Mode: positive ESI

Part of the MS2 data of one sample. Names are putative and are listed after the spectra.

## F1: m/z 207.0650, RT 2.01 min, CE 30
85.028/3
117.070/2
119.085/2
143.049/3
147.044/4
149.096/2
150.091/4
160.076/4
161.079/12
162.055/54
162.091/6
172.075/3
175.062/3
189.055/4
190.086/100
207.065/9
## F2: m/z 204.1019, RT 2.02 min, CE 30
60.081/11
85.028/98 "C4H5O2+"
144.102/4
145.049/14
171.068/2
186.091/17 "C12H12NO+ (H2O lost)"
204.102/100 "C12H14NO2+ (precursor)"
## F3: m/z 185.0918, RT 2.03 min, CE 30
61.029/4 "C2H5O2+"
95.060/6 "C5H7N2+ (C3H6O3 lost)"
98.060/4 "C5H8NO+ (C3H5NO2 lost)"
100.076/2
107.060/30 "C6H7N2+ (C2H6O3 lost)"
110.060/3 "C6H8NO+ (C2H5NO2 lost)"
111.055/4 "C5H7N2O+ (C3H6O2 lost)"
114.091/2
119.060/11 "C7H7N2+ (CH6O3 lost)"
121.076/35 "C7H9N2+ (CH2O2 + H2O lost)"
123.055/7 "C6H7N2O+ (C2H6O2 lost)"
125.107/5
126.091/23 "C7H12NO+ (CHNO2 lost)"
131.060/8 "C8H7N2+ (3 H2O lost)"
137.071/5 "C7H9N2O+ (CH4O2 lost)"
143.118/3
149.071/70 "C8H9N2O+ (2 H2O lost)"
167.081/45 "C8H11N2O2+ (H2O lost)"
170.080/4
185.092/100 "C8H13N2O3+ (precursor)"
## F4: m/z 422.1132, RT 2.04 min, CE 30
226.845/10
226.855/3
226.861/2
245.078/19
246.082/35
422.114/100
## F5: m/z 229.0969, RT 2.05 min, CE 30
70.065/2 "C4H8N+"
84.081/17
151.086/1
186.079/1
201.102/1
211.087/2 "C13H11N2O+ (H2O lost)"
214.074/33 "C12H10N2O2+•"
226.849/2
229.097/100 "C13H13N2O2+ (precursor)"
## F6: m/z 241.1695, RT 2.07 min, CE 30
91.054/91 "C7H7+"
134.096/100 "C9H12N+"
226.849/3
241.170/46 "C16H21N2+ (precursor)"
## F7: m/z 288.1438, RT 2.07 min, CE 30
60.081/13 "C3H10N+"
81.070/4 "C6H9+"
85.028/86 "C4H5O2+"
85.065/5 "C5H9O+"
99.044/10 "C5H7O2+"
106.086/5 "C4H12NO2+"
127.039/18 "C6H7O3+"
144.102/5 "C7H14NO2+"
211.060/6 "C10H11O5+ (C3H11NO lost)"
226.844/12
229.071/15 "C10H13O6+ (C3H9N lost)"
288.144/100 "C13H22NO6+ (precursor)"
## F8: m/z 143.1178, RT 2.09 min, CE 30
70.065/1 "C4H8N+ (C3H7NO lost)"
74.060/1 "C3H8NO+ (C4H7N lost)"
83.060/1
84.081/20 "C5H10N+ (C2H5NO lost)"
98.060/1
98.097/1
101.071/1
114.091/2 "C6H12NO+ (CH3N lost)"
125.071/1
126.115/1
143.118/100 "C7H15N2O+ (precursor)"
## F9: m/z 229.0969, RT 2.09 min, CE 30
70.065/1
84.081/15
151.087/1
186.079/1
211.087/2 "C13H11N2O+ (H2O lost)"
214.074/32 "C12H10N2O2+•"
226.843/3
226.859/1
229.097/100 "C13H13N2O2+ (precursor)"
## F10: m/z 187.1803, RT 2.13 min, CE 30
60.044/2 "C2H6NO+"
60.081/3 "C3H10N+"
69.070/2 "C5H9+"
72.044/7 "C3H6NO+"
86.096/18 "C5H12N+"
100.076/2 "C5H10NO+ (C5H13N lost)"
128.107/23 "C7H14NO+ (C3H9N lost)"
187.180/100 "C10H23N2O+ (precursor)"
## F11: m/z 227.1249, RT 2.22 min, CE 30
70.065/5 "C4H8N+"
84.044/7 "C4H6NO+"
86.071/3
100.076/6 "C5H10NO+"
112.050/62 "C4H6N3O+"
113.048/9
113.054/44
114.066/100 "C4H8N3O+"
116.071/9
148.059/2
167.070/10
169.133/5
191.065/10
209.075/5
209.082/3
## F12: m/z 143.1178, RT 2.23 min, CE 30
70.065/1 "C4H8N+ (C3H7NO lost)"
74.060/1 "C3H8NO+ (C4H7N lost)"
84.081/20 "C5H10N+ (C2H5NO lost)"
114.091/2 "C6H12NO+ (CH3N lost)"
126.115/1
143.118/100 "C7H15N2O+ (precursor)"
## F13: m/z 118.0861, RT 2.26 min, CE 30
57.057/4
72.081/1
95.049/2
100.076/4 "C5H10NO+ (H2O lost)"
101.083/23
105.045/1
118.086/100 "C5H12NO2+ (precursor)"
## F14: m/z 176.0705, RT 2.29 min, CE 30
55.054/1
58.065/1
60.081/3
71.049/5 "C4H7O+"
82.029/1
82.065/1
88.022/1
98.096/1
99.044/6 "C5H7O2+ (C5H3N lost)"
101.060/2
103.054/2 "C8H7+ (C2H3NO2 lost)"
112.112/1
117.054/1
120.081/1
130.065/8 "C9H8N+ (CH2O2 lost)"
131.049/1 "C9H7O+ (CH3NO lost)"
133.052/2
134.027/1
134.060/2 "C8H8NO+ (C2H2O lost)"
140.107/3
148.039/24 "C8H6NO2+ (C2H4 lost)"
148.076/9 "C9H10NO+ (CO lost)"
158.060/6 "C10H8NO+ (H2O lost)"
158.118/2
161.047/1
176.071/100 "C10H10NO2+ (precursor)"
## F15: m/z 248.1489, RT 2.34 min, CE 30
60.081/9 "C3H10N+"
79.054/7 "C6H7+"
83.049/6 "C5H7O+"
85.028/100 "C4H5O2+"
87.044/4 "C4H7O2+"
91.054/3
95.049/2
103.039/12 "C4H7O3+"
107.049/26 "C7H7O+"
111.044/2
119.049/3
125.060/3
135.044/10 "C8H7O2+"
135.068/4
144.102/4
145.049/3
150.091/66 "C9H12NO+ (C2H10O4 lost)"
153.055/7 "C8H9O3+ (C3H13NO2 lost)"
171.065/11 "C8H11O4+ (C3H11NO lost)"
189.076/10 "C8H13O5+ (C3H9N lost)"
226.849/3
230.048/21
231.068/28
248.149/97 "C11H22NO5+ (precursor)"
## F16: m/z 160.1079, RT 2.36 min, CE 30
55.054/6 "C4H7+"
56.050/1
59.049/1 "C3H7O+"
60.056/5
60.081/2 "C3H10N+"
74.060/1 "C3H8NO+ (C3H6N2O lost)"
82.065/3 "C5H8N+ (CH6N2O2 lost)"
83.049/4 "C5H7O+ (CH7N3O lost)"
86.060/2 "C4H8NO+ (C2H6N2O lost)"
87.044/3 "C4H7O2+ (C2H7N3 lost)"
98.060/1
100.076/22 "C5H10NO+ (CH4N2O lost)"
101.060/30 "C5H9O2+ (CH5N3 lost)"
114.128/3
118.086/4 "C5H12NO2+ (CH2N2 lost)"
124.076/1
125.071/1 "C6H9N2O+ (H2O + NH3 lost)"
132.081/1
142.086/7
143.081/2 "C6H11N2O2+ (NH3 lost)"
145.052/1
160.108/100 "C6H14N3O2+ (precursor)"
## F17: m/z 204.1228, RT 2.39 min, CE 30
60.081/12 "C3H10N+"
85.028/100 "C4H5O2+"
100.076/16 "C5H10NO+"
101.079/17
127.095/2
144.102/4
145.049/14 "C6H9O4+ (C3H9N lost)"
204.123/70 "C9H18NO4+ (precursor)"
## F18: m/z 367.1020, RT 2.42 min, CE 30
84.081/5
103.054/10 "C8H7+"
123.044/19 "C7H7O2+"
131.049/30 "C9H7O+"
147.044/9 "C9H7O2+"
149.060/90 "C9H9O2+"
191.070/18 "C11H11O3+"
209.081/100 "C11H13O4+"
226.839/11
226.852/18
226.855/26
322.311/6
## F19: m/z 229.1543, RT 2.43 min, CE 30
58.065/1 "C3H8N+"
60.081/2 "C3H10N+"
70.065/8 "C4H8N+"
114.055/1 "C5H8NO2+"
124.076/2 "C7H10NO+"
142.086/14 "C7H12NO2+ (C4H9NO lost)"
170.081/1 "C8H12NO3+ (C3H9N lost)"
229.154/100 "C11H21N2O3+ (precursor)"
## F20: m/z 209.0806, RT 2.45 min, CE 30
99.044/3
103.054/12 "C8H7+"
117.070/3
123.044/24 "C7H7O2+ (C4H6O2 lost)"
131.049/48 "C9H7O+ (C2H6O3 lost)"
145.065/4
147.044/11 "C9H7O2+ (C2H6O2 lost)"
149.060/100 "C9H9O2+ (C2H4O2 lost)"
163.075/4 "C10H11O2+ (CH2O2 lost)"
191.070/14 "C11H11O3+ (H2O lost)"
209.081/17 "C11H13O4+ (precursor)"
## F21: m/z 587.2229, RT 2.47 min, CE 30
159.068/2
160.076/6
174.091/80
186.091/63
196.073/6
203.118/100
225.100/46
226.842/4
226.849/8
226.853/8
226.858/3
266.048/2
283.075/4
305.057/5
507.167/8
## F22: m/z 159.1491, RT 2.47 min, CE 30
57.034/5 "C3H5O+"
69.070/5 "C5H9+ (C3H10N2O lost)"
70.065/2
74.060/3 "C3H8NO+ (C5H11N lost)"
86.060/12 "C4H8NO+ (*CNC(=O)CC)"
86.096/94 "C5H12N+ (*CCCCCN)"
103.123/4 "C5H15N2+ (*NCCCCCN)"
142.123/38 "C8H16NO+ (NH3 lost)"
159.149/100 "C8H19N2O+ (precursor)"

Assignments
F1 (207.0650): Unassigned.
F2 (204.1019): Ion formula probably C12H14NO2+.
F3 (185.0918): C8H13N2O3+; most likely C8H12N2O3 as [M+H]+. No structure assigned. Class: Diazines. (p = 0.93).
Candidates for C8H12N2O3 [M+H]+, with the chance of each: 0.18 4-pyrazin-2-ylbutane-1,2,3-triol, OCC(O)C(O)Cc1cnccn1; 0.18 3-[3-(hydroxymethyl)pyrazin-2-yl]propane-1,2-diol, OCc1nccnc1CC(O)CO; 0.64 not listed
F4 (422.1132): No confident match or formula.
F5 (229.0969): Ion formula C13H13N2O2+; adduct and structure open. (p = 1.00)
F6 (241.1695): C16H21N2+; most likely C16H20N2 as [M+H]+. No structure assigned. Class: Benzene and substituted derivatives. (p = 0.98).
Candidates for C16H20N2 [M+H]+, with the chance of each: 0.49 Benzathine, c1ccc(CNCCNCc2ccccc2)cc1; 0.03 2-[3-(benzylamino)propyl]aniline, Nc1ccccc1CCCNCc1ccccc1; 0.48 not listed
F7 (288.1438): Ion formula C13H22NO6+; adduct and structure open. Class: Fatty Acyls.
F8 (143.1178): Ion formula C7H15N2O+; adduct and structure open.
F9 (229.0969): Ion formula C13H13N2O2+; adduct and structure open.
F10 (187.1803): Ion formula C10H23N2O+; adduct and structure open. (p = 1.00).
Candidates for C10H23N2O [M]+, with the chance of each: 0.45 5-acetamidopentyl(trimethyl)azanium, CC(=O)NCCCCC[N+](C)(C)C; 0.55 not listed
F11 (227.1249): Ion formula C8H15N6O2+; adduct and structure open.
F12 (143.1178): C7H15N2O+; most likely C7H14N2O as [M+H]+. No structure assigned.
F13 (118.0861): The ion is best explained as C5H12NO2+.
F14 (176.0705): Ion formula C10H10NO2+; adduct and structure open.
F15 (248.1489): acylcarnitine; CAR 4:0;O; C11H21NO5; [M+H]+.
F16 (160.1079): C6H14N3O2+; most likely C6H13N3O2 as [M+H]+. No structure assigned.
Candidates for C6H13N3O2 [M+H]+, with the chance of each: 0.14 delta-guanidinovaleric acid, N=C(N)NCCCCC(=O)O; 0.86 not listed
F17 (204.1228): Ion formula C9H18NO4+; adduct and structure open. Class: Carboxylic acids and derivatives. (p = 1.00)
F18 (367.1020): Ion formula probably C17H19O9+.
F19 (229.1543): Ion formula C11H21N2O3+; adduct and structure open. Class: Carboxylic acids and derivatives. (p = 0.99)
F20 (209.0806): Ion formula C11H13O4+; adduct and structure open.
F21 (587.2229): Unknown.
F22 (159.1491): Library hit: C3:0 Cadaverine; C8H18N2O; [M+H]+; CCC(=O)NCCCCCN.
